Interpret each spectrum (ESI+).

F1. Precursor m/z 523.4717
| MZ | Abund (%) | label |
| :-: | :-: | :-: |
| 95.085 | 69 | C7H11+ |
| 97.101 | 20 | C7H13+ |
| 109.101 | 50 | C8H13+ |
| 111.117 | 13 | C8H15+ |
| 123.117 | 27 | C9H15+ |
| 137.133 | 15 | C10H17+ |
| 151.148 | 5 | C11H19+ |
| 211.206 | 21 | C14H27O+ |
| 239.237 | 15 | C16H31O+ |
| 523.472 | 100 | C33H63O4+ (precursor) |
Assignment: Ion formula C33H63O4+; adduct and structure open. Observed at 69.6 min.

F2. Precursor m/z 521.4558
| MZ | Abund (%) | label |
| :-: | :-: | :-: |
| 95.085 | 71 | C7H11+ |
| 97.101 | 36 | C7H13+ |
| 109.101 | 52 | C8H13+ |
| 111.117 | 14 | C8H15+ |
| 121.101 | 36 | C9H13+ |
| 123.117 | 30 | C9H15+ |
| 135.117 | 36 | C10H15+ |
| 137.133 | 15 | C10H17+ |
| 211.206 | 17 | C14H27O+ |
| 521.456 | 100 | C33H61O4+ (precursor) |
Assignment: C33H61O4+; most likely C33H62O5 as [M+H-H2O]+. No structure assigned. Observed at 69.8 min.

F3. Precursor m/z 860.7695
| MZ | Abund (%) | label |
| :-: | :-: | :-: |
| 95.085 | 21 | C7H11+ |
| 109.101 | 14 | C8H13+ |
| 121.101 | 17 | C9H13+ |
| 135.117 | 19 | C10H15+ |
| 265.253 | 16 | C18H33O+ |
| 561.489 | 100 | C36H65O4+ |
| 563.504 | 23 | C36H67O4+ |
| 575.504 | 77 | C37H67O4+ |
| 589.520 | 71 | C38H69O4+ |
| 603.535 | 15 | C39H71O4+ |
Assignment: [M+NH4]+ of TG 51:3, C54H98O6 (rule-based lipid annotation). Sum composition; the individual chains are not resolved. Observed at 70.2 min.

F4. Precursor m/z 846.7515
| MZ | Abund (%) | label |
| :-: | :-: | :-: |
| 95.085 | 12 | C7H11+ |
| 97.101 | 7 | C7H13+ |
| 109.101 | 8 | C8H13+ |
| 121.101 | 11 | C9H13+ |
| 135.117 | 11 | C10H15+ |
| 184.074 | 30 |  |
| 237.222 | 16 | C16H29O+ |
| 265.253 | 11 | C18H33O+ |
| 547.473 | 66 | C35H63O4+ |
| 575.504 | 100 | C37H67O4+ |
Assignment: Level 3: TG 50:3 | C53H96O6 | [M+NH4]+. Observed at 69.6 min.

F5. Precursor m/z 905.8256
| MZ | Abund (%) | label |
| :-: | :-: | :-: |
| 95.085 | 95 | C7H11+ |
| 97.101 | 50 | C7H13+ |
| 109.101 | 69 | C8H13+ |
| 121.101 | 64 | C9H13+ |
| 135.117 | 64 | C10H15+ |
| 265.252 | 39 | C18H33O+ |
| 266.256 | 39 |  |
| 604.538 | 50 |  |
| 605.542 | 100 |  |
| 606.545 | 80 | C38H72NO4+ |
Assignment: Formula C56H105NO6 ([M+NH4]+), rings plus double bonds: 5. No structure assigned. Observed at 71.2 min.

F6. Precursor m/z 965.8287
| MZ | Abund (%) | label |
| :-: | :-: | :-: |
| 95.085 | 75 | C7H11+ |
| 105.070 | 41 | C8H9+ |
| 109.101 | 56 | C8H13+ |
| 119.085 | 41 | C9H11+ |
| 121.101 | 47 | C9H13+ |
| 131.086 | 36 | C10H11+ |
| 617.550 | 55 |  |
| 618.553 | 100 |  |
| 652.537 | 42 |  |
| 666.550 | 35 |  |
Assignment: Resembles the [M+NH4]+ spectrum of TG 57:7 (m/z 936.8015); the precursor differs by +CH3N. Likely C61H105NO6, observed as [M+NH4]+. The link is tentative. Observed at 71.0 min.

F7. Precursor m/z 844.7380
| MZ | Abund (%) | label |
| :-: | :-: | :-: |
| 95.085 | 8 | C7H11+ |
| 109.101 | 6 | C8H13+ |
| 121.101 | 6 | C9H13+ |
| 184.074 | 100 | C9H12O4+• |
| 185.077 | 6 |  |
| 545.457 | 8 | C35H61O4+ |
| 549.488 | 13 | C35H65O4+ |
| 571.473 | 8 | C37H63O4+ |
| 573.488 | 12 | C37H65O4+ |
| 599.503 | 8 | C39H67O4+ |
Assignment: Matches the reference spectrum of TG 50:4: C53H94O6, ion [M+NH4]+. Observed at 69.2 min.

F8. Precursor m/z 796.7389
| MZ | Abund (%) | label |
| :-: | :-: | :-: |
| 95.085 | 11 | C7H11+ |
| 109.101 | 10 | C8H13+ |
| 123.117 | 5 | C9H15+ |
| 184.073 | 5 |  |
| 211.206 | 8 | C14H27O+ |
| 239.237 | 10 | C16H31O+ |
| 495.441 | 13 | C31H59O4+ |
| 523.472 | 100 | C33H63O4+ |
| 551.503 | 60 | C35H67O4+ |
| 579.534 | 5 | C37H71O4+ |
Assignment: Lipid: TG 46:0 (C49H94O6, [M+NH4]+). Sum composition; the individual chains are not resolved. Observed at 70.6 min.

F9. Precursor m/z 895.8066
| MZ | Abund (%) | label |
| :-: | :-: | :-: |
| 95.085 | 7 | C7H11+ |
| 187.148 | 7 | C14H19+ |
| 201.164 | 20 | C15H21+ |
| 215.179 | 15 | C16H23+ |
| 285.258 | 6 | C21H33+ |
| 295.242 | 17 | C22H31+ |
| 313.253 | 100 | C22H33O+ |
| 369.279 | 9 | C25H37O2+ |
| 565.556 | 24 | C37H73O3+ |
| 895.810 | 32 | C59H107O5+ (precursor) |
Assignment: C59H107O5+; most likely C59H106O5 as [M+H]+. No structure assigned. Observed at 72.3 min.

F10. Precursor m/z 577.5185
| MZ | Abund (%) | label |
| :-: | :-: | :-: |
| 95.085 | 62 | C7H11+ |
| 97.101 | 27 | C7H13+ |
| 109.101 | 39 | C8H13+ |
| 121.101 | 28 | C9H13+ |
| 123.117 | 22 | C9H15+ |
| 135.117 | 25 | C10H15+ |
| 149.132 | 13 | C11H17+ |
| 239.237 | 13 | C16H31O+ |
| 265.253 | 20 | C18H33O+ |
| 577.519 | 100 | C37H69O4+ (precursor) |
Assignment: Ion formula C37H69O4+; adduct and structure open. Observed at 71.4 min.

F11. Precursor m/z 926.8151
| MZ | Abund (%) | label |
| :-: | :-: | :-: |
| 95.085 | 39 | C7H11+ |
| 109.101 | 28 | C8H13+ |
| 119.086 | 29 | C9H11+ |
| 133.101 | 30 | C10H13+ |
| 203.180 | 40 | C15H23+ |
| 341.306 | 39 | C21H41O3+ |
| 579.536 | 76 | C37H71O4+ |
| 605.552 | 100 | C39H73O4+ |
| 625.520 | 72 | C41H69O4+ |
| 653.551 | 51 | C43H73O4+ |
Assignment: Lipid: TG 56:5 (C59H104O6, [M+NH4]+). Observed at 71.2 min.

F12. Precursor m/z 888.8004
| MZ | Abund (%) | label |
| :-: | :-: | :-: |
| 95.085 | 12 | C7H11+ |
| 109.101 | 8 | C8H13+ |
| 121.101 | 9 | C9H13+ |
| 135.117 | 10 | C10H15+ |
| 251.237 | 7 | C17H31O+ |
| 265.253 | 16 | C18H33O+ |
| 575.504 | 9 | C37H67O4+ |
| 589.520 | 100 | C38H69O4+ |
| 603.535 | 45 | C39H71O4+ |
| 617.551 | 9 | C40H73O4+ |
Assignment: triacylglycerol; TG 53:3; C56H102O6; [M+NH4]+. Observed at 70.8 min.

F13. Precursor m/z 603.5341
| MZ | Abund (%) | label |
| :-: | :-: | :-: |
| 95.085 | 100 | C7H11+ |
| 97.101 | 50 | C7H13+ |
| 109.101 | 71 | C8H13+ |
| 111.117 | 29 | C8H15+ |
| 121.101 | 71 | C9H13+ |
| 123.117 | 26 | C9H15+ |
| 135.117 | 71 | C10H15+ |
| 149.132 | 33 | C11H17+ |
| 265.253 | 48 | C18H33O+ |
| 603.533 | 73 | C39H71O4+ (precursor) |
Assignment: Ion formula C39H71O4+; adduct and structure open. Likely class: Glycerolipids. Observed at 71.9 min.

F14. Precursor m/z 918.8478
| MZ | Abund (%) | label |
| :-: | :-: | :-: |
| 95.085 | 24 | C7H11+ |
| 109.101 | 18 | C8H13+ |
| 265.253 | 19 | C18H33O+ |
| 577.519 | 21 | C37H69O4+ |
| 591.535 | 44 | C38H71O4+ |
| 605.551 | 57 | C39H73O4+ |
| 617.551 | 41 | C40H73O4+ |
| 619.567 | 100 | C40H75O4+ |
| 631.566 | 20 | C41H75O4+ |
| 645.582 | 34 | C42H77O4+ |
Assignment: Level 3: TG 55:2 | C58H108O6 | [M+NH4]+. Observed at 72.2 min.

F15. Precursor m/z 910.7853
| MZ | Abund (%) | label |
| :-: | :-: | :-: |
| 91.054 | 71 | C7H7+ |
| 93.070 | 47 | C7H9+ |
| 95.085 | 100 | C7H11+ |
| 105.070 | 48 | C8H9+ |
| 109.101 | 63 | C8H13+ |
| 119.086 | 54 | C9H11+ |
| 121.101 | 74 | C9H13+ |
| 131.086 | 60 | C10H11+ |
| 133.101 | 51 | C10H13+ |
| 135.117 | 54 | C10H15+ |
Assignment: Ion formula C58H104NO6+; adduct and structure open. Observed at 70.2 min.

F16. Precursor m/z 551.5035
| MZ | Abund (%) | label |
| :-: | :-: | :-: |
| 95.085 | 100 | C7H11+ |
| 97.101 | 26 | C7H13+ |
| 109.101 | 61 | C8H13+ |
| 111.117 | 6 | C8H15+ |
| 123.117 | 30 | C9H15+ |
| 137.132 | 13 | C10H17+ |
| 151.148 | 6 | C11H19+ |
| 239.237 | 17 | C16H31O+ |
| 439.203 | 9 |  |
| 551.501 | 31 | C35H67O4+ (precursor) |
Assignment: Ion formula C35H67O4+; adduct and structure open. Observed at 72.2 min.

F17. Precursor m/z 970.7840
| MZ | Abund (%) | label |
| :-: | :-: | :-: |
| 91.054 | 100 | C7H7+ |
| 93.070 | 52 | C7H9+ |
| 95.085 | 75 | C7H11+ |
| 105.070 | 69 | C8H9+ |
| 117.070 | 69 | C9H9+ |
| 119.086 | 60 | C9H11+ |
| 131.085 | 76 | C10H11+ |
| 133.101 | 67 | C10H13+ |
| 145.101 | 53 | C11H13+ |
| 159.117 | 41 | C12H15+ |
Assignment: Best formula C63H100O6 as [M+NH4]+; not identified further. Observed at 69.4 min.

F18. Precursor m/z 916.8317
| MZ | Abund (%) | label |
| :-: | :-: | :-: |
| 95.085 | 11 | C7H11+ |
| 109.101 | 9 | C8H13+ |
| 121.101 | 8 | C9H13+ |
| 135.117 | 9 | C10H15+ |
| 265.253 | 16 | C18H33O+ |
| 279.268 | 7 | C19H35O+ |
| 589.520 | 10 | C38H69O4+ |
| 603.535 | 52 | C39H71O4+ |
| 617.551 | 100 | C40H73O4+ |
| 631.566 | 8 | C41H75O4+ |
Assignment: Lipid: TG 55:3 (C58H106O6, [M+NH4]+). Observed at 71.6 min.

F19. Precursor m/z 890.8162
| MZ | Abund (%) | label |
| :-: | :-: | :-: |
| 95.085 | 14 | C7H11+ |
| 97.101 | 8 | C7H13+ |
| 109.101 | 11 | C8H13+ |
| 135.117 | 7 | C10H15+ |
| 265.253 | 15 | C18H33O+ |
| 577.519 | 42 | C37H69O4+ |
| 591.535 | 100 | C38H71O4+ |
| 603.535 | 29 | C39H71O4+ |
| 605.551 | 7 | C39H73O4+ |
| 617.551 | 36 | C40H73O4+ |
Assignment: triacylglycerol; TG 53:2; C56H104O6; [M+NH4]+. Observed at 71.5 min.

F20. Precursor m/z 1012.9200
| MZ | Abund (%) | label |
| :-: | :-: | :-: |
| 95.085 | 46 | C7H11+ |
| 109.101 | 32 | C8H13+ |
| 121.101 | 23 | C9H13+ |
| 135.117 | 27 | C10H15+ |
| 601.519 | 25 | C39H69O4+ |
| 603.535 | 33 | C39H71O4+ |
| 629.551 | 39 | C41H73O4+ |
| 687.627 | 22 | C45H83O4+ |
| 713.644 | 100 | C47H85O4+ |
| 715.659 | 31 | C47H87O4+ |
Assignment: C65H122NO6+; most likely C65H118O6 as [M+NH4]+. No structure assigned. Observed at 73.2 min.

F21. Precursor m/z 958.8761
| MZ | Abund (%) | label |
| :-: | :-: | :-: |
| 95.085 | 25 | C7H11+ |
| 109.101 | 19 | C8H13+ |
| 121.101 | 14 | C9H13+ |
| 265.253 | 24 | C18H33O+ |
| 603.535 | 40 | C39H71O4+ |
| 604.539 | 37 |  |
| 631.566 | 36 | C41H75O4+ |
| 632.570 | 36 |  |
| 659.598 | 87 | C43H79O4+ |
| 660.601 | 100 |  |
Assignment: triacylglycerol; TG 58:3; C61H112O6; [M+NH4]+. Observed at 72.5 min.

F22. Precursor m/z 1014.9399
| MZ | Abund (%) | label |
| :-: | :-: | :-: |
| 95.085 | 19 | C7H11+ |
| 97.101 | 14 | C7H13+ |
| 109.101 | 14 | C8H13+ |
| 121.101 | 10 | C9H13+ |
| 135.117 | 12 | C10H15+ |
| 265.253 | 20 | C18H33O+ |
| 603.535 | 43 | C39H71O4+ |
| 631.566 | 31 | C41H75O4+ |
| 687.628 | 28 | C45H83O4+ |
| 715.660 | 100 | C47H87O4+ |
Assignment: [M+NH4]+ of TG 62:3, C65H120O6 (rule-based lipid annotation). Observed at 73.5 min.

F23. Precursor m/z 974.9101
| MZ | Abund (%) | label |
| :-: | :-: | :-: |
| 95.085 | 36 | C7H11+ |
| 97.101 | 23 | C7H13+ |
| 109.101 | 25 | C8H13+ |
| 311.237 | 33 | C22H31O+ |
| 578.523 | 37 |  |
| 592.539 | 33 |  |
| 674.616 | 34 |  |
| 675.628 | 40 | C44H83O4+ |
| 676.633 | 100 |  |
| 702.647 | 64 |  |
Assignment: Lipid: TG 59:2 (C62H116O6, [M+NH4]+). Observed at 73.3 min.

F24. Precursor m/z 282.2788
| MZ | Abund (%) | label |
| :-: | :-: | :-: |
| 95.085 | 9 | C7H11+ (C11H25NO lost) |
| 97.101 | 13 | C7H13+ (C11H23NO lost) |
| 111.117 | 10 | C8H15+ (C10H21NO lost) |
| 114.091 | 10 | C6H12NO+ (C12H24 lost) |
| 128.107 | 9 | C7H14NO+ (C11H22 lost) |
| 135.117 | 12 | C10H15+ (C8H21NO lost) |
| 149.133 | 11 | C11H17+ (C7H19NO lost) |
| 247.243 | 36 | C18H31+ (H2O + NH3 lost) |
| 265.253 | 31 | C18H33O+ (NH3 lost) |
| 282.280 | 100 | C18H36NO+ (precursor) |
Assignment: Lipid FA 18:1 amide (C18H35NO, [M+H]+), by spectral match. Observed at 69.8 min.

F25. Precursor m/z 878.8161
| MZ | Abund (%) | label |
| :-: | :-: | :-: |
| 95.085 | 19 | C7H11+ |
| 97.101 | 9 | C7H13+ |
| 109.101 | 15 | C8H13+ |
| 123.117 | 9 | C9H15+ |
| 239.237 | 10 | C16H31O+ |
| 265.253 | 13 | C18H33O+ |
| 313.274 | 8 | C19H37O3+ |
| 577.519 | 100 | C37H69O4+ |
| 579.535 | 99 | C37H71O4+ |
| 605.551 | 94 | C39H73O4+ |
Assignment: triacylglycerol; TG 52:1; C55H104O6; [M+NH4]+. Observed at 72.1 min.

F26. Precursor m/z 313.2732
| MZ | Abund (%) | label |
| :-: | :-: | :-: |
| 95.085 | 20 | C7H11+ |
| 97.101 | 6 | C7H13+ |
| 103.075 | 4 | C5H11O2+ |
| 109.101 | 14 | C8H13+ |
| 117.091 | 1 | C6H13O2+ (C13H24O lost) |
| 123.117 | 6 | C9H15+ (C10H22O3 lost) |
| 137.133 | 3 | C10H17+ (C9H20O3 lost) |
| 239.237 | 5 | C16H31O+ (C3H6O2 lost) |
| 257.248 | 18 | C16H33O2+ (C3H4O lost) |
| 313.274 | 100 | C19H37O3+ (precursor) |
Assignment: Ion formula C19H37O3+; adduct and structure open. Observed at 69.4 min.

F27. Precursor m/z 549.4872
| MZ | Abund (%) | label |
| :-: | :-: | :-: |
| 95.085 | 61 | C7H11+ |
| 97.101 | 27 | C7H13+ |
| 109.101 | 41 | C8H13+ |
| 111.117 | 15 | C8H15+ |
| 121.101 | 29 | C9H13+ |
| 123.117 | 25 | C9H15+ |
| 135.117 | 26 | C10H15+ |
| 137.133 | 16 | C10H17+ |
| 149.133 | 13 | C11H17+ |
| 549.488 | 100 | C35H65O4+ (precursor) |
Assignment: Ion formula C35H65O4+; adduct and structure open. Observed at 69.7 min.

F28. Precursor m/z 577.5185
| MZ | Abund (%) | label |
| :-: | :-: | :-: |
| 95.085 | 35 | C7H11+ |
| 97.101 | 17 | C7H13+ |
| 109.101 | 25 | C8H13+ |
| 111.117 | 7 | C8H15+ |
| 121.101 | 14 | C9H13+ |
| 123.117 | 13 | C9H15+ |
| 135.117 | 14 | C10H15+ |
| 239.237 | 12 | C16H31O+ |
| 265.253 | 17 | C18H33O+ |
| 577.518 | 100 | C37H69O4+ (precursor) |
Assignment: Ion formula C37H69O4+; adduct and structure open. Observed at 72.5 min.

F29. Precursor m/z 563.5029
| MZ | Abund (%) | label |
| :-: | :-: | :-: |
| 93.070 | 18 | C7H9+ |
| 95.085 | 100 | C7H11+ |
| 97.101 | 38 | C7H13+ |
| 107.085 | 16 | C8H11+ |
| 109.101 | 58 | C8H13+ |
| 111.117 | 14 | C8H15+ |
| 121.101 | 42 | C9H13+ |
| 123.117 | 24 | C9H15+ |
| 135.117 | 35 | C10H15+ |
| 149.133 | 17 | C11H17+ |
Assignment: Ion formula C36H67O4+; adduct and structure open. Likely class: Glycerolipids. Observed at 70.9 min.

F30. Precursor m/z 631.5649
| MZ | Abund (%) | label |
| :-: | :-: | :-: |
| 93.070 | 25 | C7H9+ |
| 95.085 | 100 | C7H11+ |
| 97.101 | 50 | C7H13+ |
| 107.085 | 25 | C8H11+ |
| 109.101 | 59 | C8H13+ |
| 111.117 | 20 | C8H15+ |
| 121.101 | 52 | C9H13+ |
| 123.117 | 23 | C9H15+ |
| 135.117 | 49 | C10H15+ |
| 149.133 | 22 | C11H17+ |
Assignment: Ion formula C41H75O4+; adduct and structure open. Likely class: Glycerolipids. Observed at 71.9 min.

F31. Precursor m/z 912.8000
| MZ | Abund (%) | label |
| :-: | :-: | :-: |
| 95.085 | 79 | C7H11+ |
| 109.101 | 56 | C8H13+ |
| 121.101 | 42 | C9H13+ |
| 131.086 | 34 | C10H11+ |
| 563.504 | 65 | C36H67O4+ |
| 565.519 | 100 | C36H69O4+ |
| 591.535 | 40 | C38H71O4+ |
| 613.519 | 36 | C40H69O4+ |
| 625.519 | 64 | C41H69O4+ |
| 639.535 | 89 | C42H71O4+ |
Assignment: triacylglycerol; TG 55:5; C58H102O6; [M+NH4]+. Observed at 70.7 min.

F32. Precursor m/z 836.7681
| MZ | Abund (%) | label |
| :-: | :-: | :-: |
| 95.085 | 21 | C7H11+ |
| 109.101 | 17 | C8H13+ |
| 123.117 | 12 | C9H15+ |
| 265.253 | 13 | C18H33O+ |
| 537.488 | 93 | C34H65O4+ |
| 549.488 | 40 | C35H65O4+ |
| 563.504 | 100 | C36H67O4+ |
| 565.519 | 21 | C36H69O4+ |
| 577.519 | 67 | C37H69O4+ |
| 591.535 | 25 | C38H71O4+ |
Assignment: [M+NH4]+ of TG 49:1, C52H98O6 (rule-based lipid annotation). Observed at 70.7 min.

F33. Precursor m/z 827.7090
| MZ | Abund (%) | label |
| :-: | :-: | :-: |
| 95.085 | 1 | C7H11+ |
| 523.473 | 7 | C33H63O4+ |
| 545.455 | 6 |  |
| 549.488 | 13 | C35H65O4+ |
| 551.504 | 4 | C35H67O4+ |
| 571.471 | 12 | C35H64NaO4+ |
| 573.486 | 3 |  |
| 577.519 | 7 | C37H69O4+ |
| 599.502 | 7 | C37H68NaO4+ |
| 827.710 | 100 | C51H96NaO6+ (precursor) |
Assignment: C51H96NaO6+; most likely C51H96O6 as [M+Na]+. No structure assigned. Likely class: Glycerolipids. Observed at 70.5 min.

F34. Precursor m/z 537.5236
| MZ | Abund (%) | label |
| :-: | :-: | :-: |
| 95.085 | 29 | C7H11+ |
| 97.101 | 17 | C7H13+ |
| 99.117 | 11 | C7H15+ |
| 109.101 | 22 | C8H13+ |
| 123.117 | 14 | C9H15+ |
| 221.227 | 5 | C16H29+ |
| 239.237 | 33 | C16H31O+ |
| 257.248 | 11 | C16H33O2+ |
| 297.279 | 23 | C19H37O2+ |
| 537.525 | 100 | C35H69O3+ (precursor) |
Assignment: Ion formula probably C35H69O3+. Observed at 72.4 min.

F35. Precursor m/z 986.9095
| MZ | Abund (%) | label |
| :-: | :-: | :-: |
| 95.085 | 16 | C7H11+ |
| 97.101 | 9 | C7H13+ |
| 109.101 | 10 | C8H13+ |
| 121.101 | 6 | C9H13+ |
| 265.253 | 16 | C18H33O+ |
| 349.348 | 7 | C24H45O+ |
| 577.514 | 7 |  |
| 603.535 | 51 | C39H71O4+ |
| 687.629 | 100 | C45H83O4+ |
| 713.647 | 8 | C47H85O4+ |
Assignment: Level 3: TG 60:3 | C63H116O6 | [M+NH4]+. Observed at 73.0 min.

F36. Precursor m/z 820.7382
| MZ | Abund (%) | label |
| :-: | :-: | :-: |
| 95.085 | 15 | C7H11+ |
| 109.101 | 12 | C8H13+ |
| 135.117 | 10 | C10H15+ |
| 237.222 | 14 | C16H29O+ |
| 265.253 | 13 | C18H33O+ |
| 521.457 | 100 | C33H61O4+ |
| 547.473 | 15 | C35H63O4+ |
| 549.488 | 93 | C35H65O4+ |
| 575.504 | 68 | C37H67O4+ |
| 603.535 | 12 | C39H71O4+ |
Assignment: Level 3: TG 48:2 | C51H94O6 | [M+NH4]+. Observed at 69.5 min.

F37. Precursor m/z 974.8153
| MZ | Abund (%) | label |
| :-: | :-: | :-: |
| 91.054 | 56 | C7H7+ |
| 95.085 | 68 | C7H11+ |
| 109.101 | 42 | C8H13+ |
| 119.086 | 47 | C9H11+ |
| 121.101 | 45 | C9H13+ |
| 133.101 | 51 | C10H13+ |
| 203.180 | 44 | C15H23+ |
| 627.535 | 46 | C41H71O4+ |
| 629.551 | 100 | C41H73O4+ |
| 653.551 | 50 | C43H73O4+ |
Assignment: [M+NH4]+ of TG 60:9, C63H104O6 (rule-based lipid annotation). Observed at 70.3 min.

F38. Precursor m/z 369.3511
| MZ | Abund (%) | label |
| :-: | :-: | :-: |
| 95.085 | 8 | C7H11+ |
| 109.101 | 9 | C8H13+ |
| 135.117 | 14 | C10H15+ |
| 147.117 | 20 | C11H15+ |
| 149.133 | 8 | C11H17+ |
| 161.133 | 19 | C12H17+ |
| 175.148 | 9 | C13H19+ (C14H26 lost) |
| 215.179 | 8 | C16H23+ (C11H22 lost) |
| 259.242 | 8 | C19H31+ (C8H14 lost) |
| 369.352 | 100 | C27H45+ (precursor) |
Assignment: Ion formula C27H45+; adduct and structure open. Likely class: Steroids and steroid derivatives. Observed at 72.1 min.

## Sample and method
Organism or sample type: Homo sapiens
Mass spectrometer: LTQ Orbitrap Velos
Preparation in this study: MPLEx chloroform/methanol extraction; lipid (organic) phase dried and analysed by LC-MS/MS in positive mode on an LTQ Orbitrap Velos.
Sample metadata: time: 3 hours; treatment: mock infection; method: lipidomics, positive mode; material: Calu-3 2B4 cells
Title: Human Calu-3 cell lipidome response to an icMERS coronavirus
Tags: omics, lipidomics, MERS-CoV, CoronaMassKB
